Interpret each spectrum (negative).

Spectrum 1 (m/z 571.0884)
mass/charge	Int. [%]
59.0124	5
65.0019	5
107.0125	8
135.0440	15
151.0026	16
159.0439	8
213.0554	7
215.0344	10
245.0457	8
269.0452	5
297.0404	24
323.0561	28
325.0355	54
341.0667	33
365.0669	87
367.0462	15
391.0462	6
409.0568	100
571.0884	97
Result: The ion is C30H19O12-. Estimated probability 1.00. CE 27.5.
Peaks: 571.0884: C30H19O12- (precursor); 409.0568: C21H13O9-; 391.0462: C21H11O8-; 367.0462: C19H11O8-; 365.0669: C20H13O7-; 341.0667: C18H13O7-; 325.0355: C17H9O7-; 323.0561: C18H11O6-; 297.0404: C16H9O6-; 269.0452: C15H9O5-; 245.0457: C13H9O5-; 213.0554: C13H9O3-

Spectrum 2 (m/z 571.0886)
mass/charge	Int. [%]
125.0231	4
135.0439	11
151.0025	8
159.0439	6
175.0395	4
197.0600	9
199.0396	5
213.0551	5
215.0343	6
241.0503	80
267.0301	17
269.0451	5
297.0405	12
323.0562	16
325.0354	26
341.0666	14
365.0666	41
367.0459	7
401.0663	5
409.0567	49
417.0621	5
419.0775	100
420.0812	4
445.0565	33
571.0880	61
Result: The ion is C30H19O12-. Estimated probability 0.99. CE 27.5.
Peaks: 571.0880: C30H19O12- (precursor); 445.0565: C24H13O9-; 419.0775: C23H15O8-; 417.0621: C23H13O8-; 409.0567: C21H13O9-; 401.0663: C23H13O7-; 367.0459: C19H11O8-; 365.0666: C20H13O7-; 341.0666: C18H13O7-; 325.0354: C17H9O7-; 323.0562: C18H11O6-; 297.0405: C16H9O6-; 241.0503: C14H9O4-; 199.0396: C12H7O3-; 175.0395: C10H7O3-

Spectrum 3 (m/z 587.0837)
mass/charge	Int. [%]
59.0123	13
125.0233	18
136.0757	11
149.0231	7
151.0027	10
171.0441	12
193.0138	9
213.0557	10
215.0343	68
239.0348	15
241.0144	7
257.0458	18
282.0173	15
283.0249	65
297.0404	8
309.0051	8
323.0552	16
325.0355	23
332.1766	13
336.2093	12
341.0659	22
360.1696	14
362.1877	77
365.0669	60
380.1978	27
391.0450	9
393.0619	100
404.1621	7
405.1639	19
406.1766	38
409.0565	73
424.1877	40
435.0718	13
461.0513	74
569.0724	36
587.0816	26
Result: The ion is C30H19O13-. Estimated probability 0.92. CE 27.5.
Peaks: 587.0816: C30H19O13- (precursor); 569.0724: C30H17O12-; 461.0513: C24H13O10-; 435.0718: C23H15O9-; 409.0565: C21H13O9-; 393.0619: C21H13O8-; 365.0669: C20H13O7-; 325.0355: C17H9O7-; 297.0404: C16H9O6-; 257.0458: C14H9O5-; 213.0557: C13H9O3-; 193.0138: C9H5O5-

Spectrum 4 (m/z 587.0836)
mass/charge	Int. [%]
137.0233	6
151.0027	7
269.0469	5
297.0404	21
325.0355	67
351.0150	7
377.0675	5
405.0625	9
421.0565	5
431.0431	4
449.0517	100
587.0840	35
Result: Ion C30H19O13-, likely [M-H]- of C30H20O13; structure open. Estimated probability 0.95. CE 27.5.
Peaks: 587.0840: C30H19O13- (precursor); 449.0517: C23H13O10-; 421.0565: C22H13O9-; 405.0625: C22H13O8-; 377.0675: C21H13O7-; 325.0355: C17H9O7-; 297.0404: C16H9O6-; 269.0469: C15H9O5-

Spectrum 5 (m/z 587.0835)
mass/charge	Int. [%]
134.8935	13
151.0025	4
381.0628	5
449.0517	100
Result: Ion C30H19O13-, likely [M-H]- of C30H20O13; structure open. Estimated probability 0.94. CE 27.5.
Peaks: 449.0517: C23H13O10-; 381.0628: C20H13O8-

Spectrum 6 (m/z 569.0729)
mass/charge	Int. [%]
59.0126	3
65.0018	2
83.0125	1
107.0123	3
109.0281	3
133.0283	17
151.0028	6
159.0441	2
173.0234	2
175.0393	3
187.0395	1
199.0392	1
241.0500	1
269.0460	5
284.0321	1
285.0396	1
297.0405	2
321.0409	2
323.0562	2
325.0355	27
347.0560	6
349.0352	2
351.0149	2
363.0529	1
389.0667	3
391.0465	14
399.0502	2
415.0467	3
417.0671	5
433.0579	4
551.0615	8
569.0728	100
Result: Ion C30H17O12-, likely [M-H]- of C30H18O12; structure open. Estimated probability 0.97. CE 27.5.
Peaks: 569.0728: C30H17O12- (precursor); 433.0579: C23H13O9-; 391.0465: C21H11O8-; 389.0667: C22H13O7-; 363.0529: C20H11O7-; 347.0560: C20H11O6-; 325.0355: C17H9O7-; 323.0562: C18H11O6-; 297.0405: C16H9O6-; 269.0460: C15H9O5-; 187.0395: C11H7O3-

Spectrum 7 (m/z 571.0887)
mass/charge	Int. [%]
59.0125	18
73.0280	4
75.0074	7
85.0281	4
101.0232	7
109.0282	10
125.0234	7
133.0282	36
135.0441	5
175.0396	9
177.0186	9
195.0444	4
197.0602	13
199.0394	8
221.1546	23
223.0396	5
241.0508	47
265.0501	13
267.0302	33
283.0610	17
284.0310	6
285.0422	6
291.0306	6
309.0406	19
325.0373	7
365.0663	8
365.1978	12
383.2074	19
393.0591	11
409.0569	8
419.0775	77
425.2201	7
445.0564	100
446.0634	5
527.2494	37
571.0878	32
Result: The ion is C30H19O12-. Likely class: Flavonoids. Estimated probability 0.98. CE 27.5.
Peaks: 571.0878: C30H19O12- (precursor); 445.0564: C24H13O9-; 419.0775: C23H15O8-; 409.0569: C21H13O9-; 365.0663: C20H13O7-; 309.0406: C17H9O6-; 283.0610: C16H11O5-; 241.0508: C14H9O4-; 175.0396: C10H7O3-

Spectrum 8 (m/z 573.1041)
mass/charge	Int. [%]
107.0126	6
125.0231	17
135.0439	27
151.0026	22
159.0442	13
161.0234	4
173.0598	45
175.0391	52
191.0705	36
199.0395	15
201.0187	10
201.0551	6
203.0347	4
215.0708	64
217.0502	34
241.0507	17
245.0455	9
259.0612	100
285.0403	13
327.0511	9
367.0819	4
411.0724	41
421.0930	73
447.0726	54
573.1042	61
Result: Ion C30H21O12-, likely [M-H]- of C30H22O12; structure open. Likely class: Flavonoids. Estimated probability 1.00. CE 27.5.
Peaks: 573.1042: C30H21O12- (precursor); 447.0726: C24H15O9-; 421.0930: C23H17O8-; 411.0724: C21H15O9-; 327.0511: C17H11O7-; 285.0403: C15H9O6-; 259.0612: C14H11O5-; 245.0455: C13H9O5-; 241.0507: C14H9O4-; 217.0502: C12H9O4-; 203.0347: C11H7O4-

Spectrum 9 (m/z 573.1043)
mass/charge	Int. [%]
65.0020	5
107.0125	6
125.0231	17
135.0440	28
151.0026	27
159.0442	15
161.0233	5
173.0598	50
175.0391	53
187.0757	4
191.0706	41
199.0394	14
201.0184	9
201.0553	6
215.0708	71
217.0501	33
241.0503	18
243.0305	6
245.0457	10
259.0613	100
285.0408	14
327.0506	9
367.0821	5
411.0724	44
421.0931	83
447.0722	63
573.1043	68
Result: Ion C30H21O12-, likely [M-H]- of C30H22O12; structure open. Likely class: Flavonoids. Estimated probability 1.00. CE 27.5.
Peaks: 573.1043: C30H21O12- (precursor); 447.0722: C24H15O9-; 421.0931: C23H17O8-; 411.0724: C21H15O9-; 367.0821: C20H15O7-; 285.0408: C15H9O6-; 259.0613: C14H11O5-; 245.0457: C13H9O5-; 243.0305: C13H7O5-; 241.0503: C14H9O4-; 215.0708: C13H11O3-; 201.0553: C12H9O3-

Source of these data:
Source given for the study: Physcomitrium patens
Acquired on: Q Exactive
Data set: Reference metabolome of Physcomitrium patens, several tissues, redundant spectra removed
